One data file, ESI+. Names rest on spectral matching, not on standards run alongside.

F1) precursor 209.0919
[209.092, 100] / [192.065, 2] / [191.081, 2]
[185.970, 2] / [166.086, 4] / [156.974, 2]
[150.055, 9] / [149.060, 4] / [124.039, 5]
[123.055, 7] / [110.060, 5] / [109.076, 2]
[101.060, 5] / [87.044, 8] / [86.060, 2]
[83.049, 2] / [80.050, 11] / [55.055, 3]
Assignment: Ion formula C10H13N2O3+; adduct and structure open. (p = 0.99). tR 18 s.
Peak assignments: 55.055 = C4H7+; 80.050 = C5H6N+; 83.049 = C5H7O+; 86.060 = C4H8NO+; 87.044 = C4H7O2+; 101.060 = C5H9O2+; 109.076 = C6H9N2+; 110.060 = C6H8NO+ loss of C4H5NO2; 123.055 = C6H7N2O+ loss of C4H6O2; 124.039 = C6H6NO2+ loss of C4H7NO; 149.060 = C9H9O2+ loss of CH4N2O; 150.055 = C8H8NO2+ loss of C2H5NO; 166.086 = C9H12NO2+ loss of HNCO; 191.081 = C10H11N2O2+ loss of H2O; 192.065 = C10H10NO3+ loss of NH3; 209.092 = C10H13N2O3+ precursor

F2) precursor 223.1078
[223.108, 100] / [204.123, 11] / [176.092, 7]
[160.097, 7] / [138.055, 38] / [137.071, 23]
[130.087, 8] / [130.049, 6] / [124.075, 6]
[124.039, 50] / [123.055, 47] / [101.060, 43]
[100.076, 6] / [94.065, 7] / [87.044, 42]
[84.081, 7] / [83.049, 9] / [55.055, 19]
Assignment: Ion formula C11H15N2O3+; adduct and structure open. (p = 0.95). tR 19 s.
Chance of each structure for C11H15N2O3 [M]+: 30% 5-(3-carbamoylpyridin-1-ium-1-yl)pentanoic acid, NC(=O)c1ccc[n+](CCCCC(=O)O)c1; 4% 5-(4-carbamoylpyridin-1-ium-1-yl)pentanoic acid, NC(=O)c1cc[n+](CCCCC(=O)O)cc1; 66% something else
Peak assignments: 55.055 = C4H7+; 83.049 = C5H7O+; 84.081 = C5H10N+; 87.044 = C4H7O2+; 94.065 = C6H8N+; 100.076 = C5H10NO+; 101.060 = C5H9O2+; 123.055 = C6H7N2O+; 124.039 = C6H6NO2+ loss of C5H9NO; 124.075 = C7H10NO+ loss of C4H5NO2; 130.049 = C5H8NO3+ loss of C6H7N; 130.087 = C6H12NO2+ loss of C5H3NO; 137.071 = C7H9N2O+ loss of C4H6O2; 138.055 = C7H8NO2+ loss of C4H7NO; 223.108 = C11H15N2O3+ precursor

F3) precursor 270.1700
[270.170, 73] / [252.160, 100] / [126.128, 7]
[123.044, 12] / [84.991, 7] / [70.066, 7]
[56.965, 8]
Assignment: Likely formula C14H23NO4 ([M+H]+, ion C14H24NO4+). (p = 0.84). tR 186 s.
Peak assignments: 70.066 = C4H8N+; 84.991 = C3HO3+; 123.044 = C7H7O2+; 126.128 = C8H16N+; 252.160 = C14H22NO3+ loss of H2O; 270.170 = C14H24NO4+ precursor

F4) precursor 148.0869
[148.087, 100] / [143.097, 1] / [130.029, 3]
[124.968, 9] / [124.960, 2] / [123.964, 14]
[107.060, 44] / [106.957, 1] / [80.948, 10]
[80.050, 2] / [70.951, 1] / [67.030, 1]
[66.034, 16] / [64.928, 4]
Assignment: Ion formula C8H10N3+; adduct and structure open. (p = 1.00). tR 710 s.
Peak assignments: 66.034 = C4H4N+ loss of C4H6N2; 80.050 = C5H6N+ loss of C3H4N2; 107.060 = C6H7N2+ loss of C2H3N; 148.087 = C8H10N3+ precursor

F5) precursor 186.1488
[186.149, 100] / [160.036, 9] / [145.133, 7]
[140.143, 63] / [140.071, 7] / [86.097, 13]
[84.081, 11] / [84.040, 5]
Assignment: Likely formula C10H19NO2 ([M+H]+, ion C10H20NO2+). Class: Carboxylic acids and derivatives. (p = 0.95). tR 43 s.
Peak assignments: 84.081 = C5H10N+; 86.097 = C5H12N+; 140.143 = C9H18N+ loss of CH2O2; 186.149 = C10H20NO2+ precursor

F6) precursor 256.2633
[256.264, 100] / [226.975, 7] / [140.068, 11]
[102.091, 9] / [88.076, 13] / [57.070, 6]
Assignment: Likely formula C16H33NO ([M+H]+, ion C16H34NO+). (p = 0.90). tR 451 s.
Chance of each structure for C16H33NO [M+H]+: 30% 4-Dodecylmorpholine, CCCCCCCCCCCCN1CCOCC1; 5% Palmitamide, CCCCCCCCCCCCCCCC(N)=O; 65% something else
Peak assignments: 57.070 = C4H9+; 88.076 = C4H10NO+; 102.091 = C5H12NO+; 256.264 = C16H34NO+ precursor

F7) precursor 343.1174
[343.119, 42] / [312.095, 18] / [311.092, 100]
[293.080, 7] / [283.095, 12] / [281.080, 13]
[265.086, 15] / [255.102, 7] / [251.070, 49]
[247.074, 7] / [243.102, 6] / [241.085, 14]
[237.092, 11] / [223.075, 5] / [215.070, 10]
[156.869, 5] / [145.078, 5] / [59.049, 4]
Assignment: Likely formula C19H18O6 ([M+H]+, ion C19H19O6+). (p = 0.74). tR 162 s.
Peak assignments: 215.070 = C13H11O3+; 223.075 = C15H11O2+; 237.092 = C16H13O2+; 241.085 = C15H13O3+; 243.102 = C15H15O3+; 251.070 = C16H11O3+ loss of C3H8O3; 255.102 = C16H15O3+ loss of C3H4O3; 265.086 = C17H13O3+ loss of C2H6O3; 281.080 = C17H13O4+ loss of C2H6O2; 293.080 = C18H13O4+ loss of CH6O2; 311.092 = C18H15O5+ loss of CH4O; 343.119 = C19H19O6+ precursor

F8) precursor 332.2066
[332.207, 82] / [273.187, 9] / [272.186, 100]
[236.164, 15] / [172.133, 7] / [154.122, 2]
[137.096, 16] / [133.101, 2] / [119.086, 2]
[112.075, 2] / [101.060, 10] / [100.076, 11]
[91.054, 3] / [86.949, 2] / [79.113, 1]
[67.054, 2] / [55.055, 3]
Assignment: Ion formula C16H30NO6+; adduct and structure open. (p = 0.97). tR 159 s.
Peak assignments: 100.076 = C5H10NO+; 101.060 = C5H9O2+; 137.096 = C9H13O+; 172.133 = C9H18NO2+; 236.164 = C14H22NO2+ loss of C2H8O4; 272.186 = C14H26NO4+ loss of C2H4O2; 332.207 = C16H30NO6+ precursor

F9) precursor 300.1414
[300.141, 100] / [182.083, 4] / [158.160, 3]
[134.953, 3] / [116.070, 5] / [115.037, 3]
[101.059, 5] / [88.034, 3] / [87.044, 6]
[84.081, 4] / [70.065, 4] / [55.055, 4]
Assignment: Ion formula C12H23NNaO6+; adduct and structure open. This ion alone may not settle the call. (p = 0.90). tR 26 s.
Peak assignments: 55.055 = C4H7+; 70.065 = C4H8N+; 84.081 = C5H10N+; 87.044 = C4H7O2+; 101.059 = C5H9O2+; 115.037 = C3H8NaO3+; 116.070 = C5H10NO2+; 300.141 = C12H23NNaO6+ precursor

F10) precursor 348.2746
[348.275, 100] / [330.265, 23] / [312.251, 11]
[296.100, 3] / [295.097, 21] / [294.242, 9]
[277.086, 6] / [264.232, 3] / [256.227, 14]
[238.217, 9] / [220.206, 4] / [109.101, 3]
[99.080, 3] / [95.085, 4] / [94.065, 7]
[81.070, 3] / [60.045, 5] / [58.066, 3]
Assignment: Likely formula C18H37NO5 ([M+H]+, ion C18H38NO5+). (p = 0.97). tR 190 s.
Chance of each structure for C18H37NO5 [M+H]+: 18% OCCCCCCCCCCCCC(O)C1NC(CO)C(O)C1O; 13% Broussonetine M, OCCCC(O)CCCCCCCCCC1NC(CO)C(O)C1O; 8% OCCCCC(O)CCCCCCCCC1NC(CO)C(O)C1O; 61% something else
Peak assignments: 58.066 = C3H8N+; 60.045 = C2H6NO+; 81.070 = C6H9+; 94.065 = C6H8N+; 95.085 = C7H11+; 99.080 = C6H11O+; 109.101 = C8H13+; 220.206 = C15H26N+; 238.217 = C15H28NO+; 256.227 = C15H30NO2+ loss of C3H8O3; 264.232 = C17H30NO+ loss of CH8O4; 294.242 = C18H32NO2+ loss of 3 H2O; 330.265 = C18H36NO4+ loss of H2O; 348.275 = C18H38NO5+ precursor

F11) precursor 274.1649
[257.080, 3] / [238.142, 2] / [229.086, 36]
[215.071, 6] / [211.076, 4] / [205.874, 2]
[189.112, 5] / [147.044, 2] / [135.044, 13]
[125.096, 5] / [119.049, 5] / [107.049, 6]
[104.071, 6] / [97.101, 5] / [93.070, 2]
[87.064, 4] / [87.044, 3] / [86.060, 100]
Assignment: Likely formula C13H23NO5 ([M+H]+, ion C13H24NO5+). Class: Carboxylic acids and derivatives. (p = 1.00). tR 177 s.
Chance of each structure for C13H23NO5 [M+H]+: 22% 9-(3-carboxypropylamino)-9-oxononanoic acid, O=C(O)CCCCCCCC(=O)NCCCC(=O)O (in silico); 78% something else
Peak assignments: 86.060 = C4H8NO+; 97.101 = C7H13+; 104.071 = C4H10NO2+; 107.049 = C7H7O+; 119.049 = C8H7O+; 125.096 = C8H13O+; 135.044 = C8H7O2+; 189.112 = C9H17O4+ loss of C4H7NO

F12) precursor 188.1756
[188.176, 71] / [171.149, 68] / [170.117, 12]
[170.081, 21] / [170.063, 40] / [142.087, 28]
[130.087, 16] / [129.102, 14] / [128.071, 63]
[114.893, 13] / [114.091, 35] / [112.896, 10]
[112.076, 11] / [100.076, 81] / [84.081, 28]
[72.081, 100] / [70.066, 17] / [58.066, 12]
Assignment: Putatively N1-Acetylspermidine (C9H21N3O, [M+H]+): C(CCN)CNCCCNC(C)=O A positional isomer or stereoisomer could give the same spectrum. tR 16 s.
Peak assignments: 58.066 = C3H8N+; 70.066 = C4H8N+; 72.081 = C4H10N+; 84.081 = C5H10N+; 100.076 = C5H10NO+ loss of C4H12N2; 114.091 = C6H12NO+ loss of C3H10N2; 129.102 = C6H13N2O+ loss of C3H9N; 171.149 = C9H19N2O+ loss of NH3; 188.176 = C9H22N3O+ precursor

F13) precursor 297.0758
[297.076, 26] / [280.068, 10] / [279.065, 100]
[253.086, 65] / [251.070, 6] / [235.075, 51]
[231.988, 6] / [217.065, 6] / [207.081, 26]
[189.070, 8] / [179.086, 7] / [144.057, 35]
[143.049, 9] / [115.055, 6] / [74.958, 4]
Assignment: Likely formula C17H12O5 ([M+H]+, ion C17H13O5+). Class: Naphthalenes. (p = 0.99). tR 133 s.
Peak assignments: 115.055 = C9H7+; 143.049 = C10H7O+; 144.057 = C10H8O+•; 179.086 = C14H11+; 189.070 = C15H9+; 207.081 = C15H11O+ loss of C2H2O4; 217.065 = C16H9O+ loss of CH4O4; 235.075 = C16H11O2+ loss of CH2O3; 251.070 = C16H11O3+ loss of CH2O2; 253.086 = C16H13O3+ loss of CO2; 279.065 = C17H11O4+ loss of H2O; 297.076 = C17H13O5+ precursor

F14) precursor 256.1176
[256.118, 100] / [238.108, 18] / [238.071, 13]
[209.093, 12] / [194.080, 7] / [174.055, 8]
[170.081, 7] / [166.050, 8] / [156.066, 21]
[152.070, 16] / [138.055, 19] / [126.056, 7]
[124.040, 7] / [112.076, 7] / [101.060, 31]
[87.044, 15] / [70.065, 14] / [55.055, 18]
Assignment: Tentative composition C12H18NO5+. (p = 0.78). tR 23 s.
Peak assignments: 55.055 = C4H7+; 70.065 = C4H8N+; 87.044 = C4H7O2+; 101.060 = C5H9O2+; 112.076 = C6H10NO+; 124.040 = C6H6NO2+; 126.056 = C6H8NO2+; 138.055 = C7H8NO2+; 152.070 = C8H10NO2+; 156.066 = C7H10NO3+; 166.050 = C8H8NO3+ loss of C4H10O2; 170.081 = C8H12NO3+ loss of C4H6O2; 174.055 = C10H8NO2+ loss of C2H10O3; 194.080 = C10H12NO3+ loss of C2H6O2; 238.108 = C12H16NO4+ loss of H2O; 256.118 = C12H18NO5+ precursor

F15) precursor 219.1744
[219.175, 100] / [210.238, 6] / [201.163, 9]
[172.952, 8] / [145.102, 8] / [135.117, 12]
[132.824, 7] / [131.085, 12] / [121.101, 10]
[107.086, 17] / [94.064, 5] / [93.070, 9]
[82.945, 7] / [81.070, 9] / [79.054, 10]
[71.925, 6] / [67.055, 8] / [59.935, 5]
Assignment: Ion formula C15H23O+; adduct and structure open. (p = 0.99). tR 367 s.
Chance of each structure for C15H22O [M+H]+: 11% Curlone, C=C1C=CC(C(C)CC(=O)C=C(C)C)CC1; 3% CC1(C)C2CC=C(CC3CCCC3=O)C1C2; 3% CC1=CC2C(CC1)C1=CCC2(C(C)C)OC1; 83% something else
Peak assignments: 67.055 = C5H7+; 79.054 = C6H7+; 81.070 = C6H9+; 93.070 = C7H9+; 107.086 = C8H11+; 121.101 = C9H13+ loss of C6H10O; 131.085 = C10H11+ loss of C5H12O; 135.117 = C10H15+ loss of C5H8O; 145.102 = C11H13+ loss of C4H10O; 201.163 = C15H21+ loss of H2O; 219.175 = C15H23O+ precursor

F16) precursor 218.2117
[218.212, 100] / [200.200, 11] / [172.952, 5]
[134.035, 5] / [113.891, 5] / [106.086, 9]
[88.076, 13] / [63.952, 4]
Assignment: Ion formula C12H28NO2+; adduct and structure open. (p = 1.00). tR 201 s.
Peak assignments: 200.200 = C12H26NO+ loss of H2O; 218.212 = C12H28NO2+ precursor

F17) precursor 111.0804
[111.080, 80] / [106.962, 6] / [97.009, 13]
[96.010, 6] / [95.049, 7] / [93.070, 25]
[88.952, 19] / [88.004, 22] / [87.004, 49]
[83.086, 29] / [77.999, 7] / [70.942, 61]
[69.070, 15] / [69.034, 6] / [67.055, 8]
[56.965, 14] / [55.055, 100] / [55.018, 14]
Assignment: Ion formula C7H11O+; adduct and structure open. (p = 0.98). tR 160 s.
Peak assignments: 55.018 = C3H3O+ loss of C4H8; 55.055 = C4H7+ loss of C3H4O; 67.055 = C5H7+ loss of C2H4O; 69.034 = C4H5O+ loss of C3H6; 69.070 = C5H9+ loss of C2H2O; 83.086 = C6H11+ loss of CO; 93.070 = C7H9+ loss of H2O; 95.049 = C6H7O+ loss of CH4; 111.080 = C7H11O+ precursor

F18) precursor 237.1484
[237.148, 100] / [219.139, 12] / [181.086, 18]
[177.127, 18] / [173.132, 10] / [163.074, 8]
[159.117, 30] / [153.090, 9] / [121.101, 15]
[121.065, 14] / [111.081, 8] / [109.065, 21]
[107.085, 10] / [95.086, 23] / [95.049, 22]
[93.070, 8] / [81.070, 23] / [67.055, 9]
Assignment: Ion formula C14H21O3+; adduct and structure open. (p = 0.99). tR 233 s.
Peak assignments: 67.055 = C5H7+; 81.070 = C6H9+; 93.070 = C7H9+; 95.049 = C6H7O+; 95.086 = C7H11+; 107.085 = C8H11+; 109.065 = C7H9O+; 111.081 = C7H11O+; 121.065 = C8H9O+; 121.101 = C9H13+; 159.117 = C12H15+ loss of C2H6O3; 163.074 = C10H11O2+ loss of C4H10O; 173.132 = C13H17+ loss of CH2O2 + H2O; 177.127 = C12H17O+ loss of C2H4O2; 181.086 = C10H13O3+ loss of C4H8; 219.139 = C14H19O2+ loss of H2O; 237.148 = C14H21O3+ precursor

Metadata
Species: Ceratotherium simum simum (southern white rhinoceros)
Acquired on: Q Exactive
Method: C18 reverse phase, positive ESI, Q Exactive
Extract: methanol-water (1:1)
Material: feces
Health: healthy
Latitude and longitude as deposited: 32.88 N, 117.23 W
Setting: zoo
Sex: female
Dataset: SD Zoo - Rhino fecal samples 2019
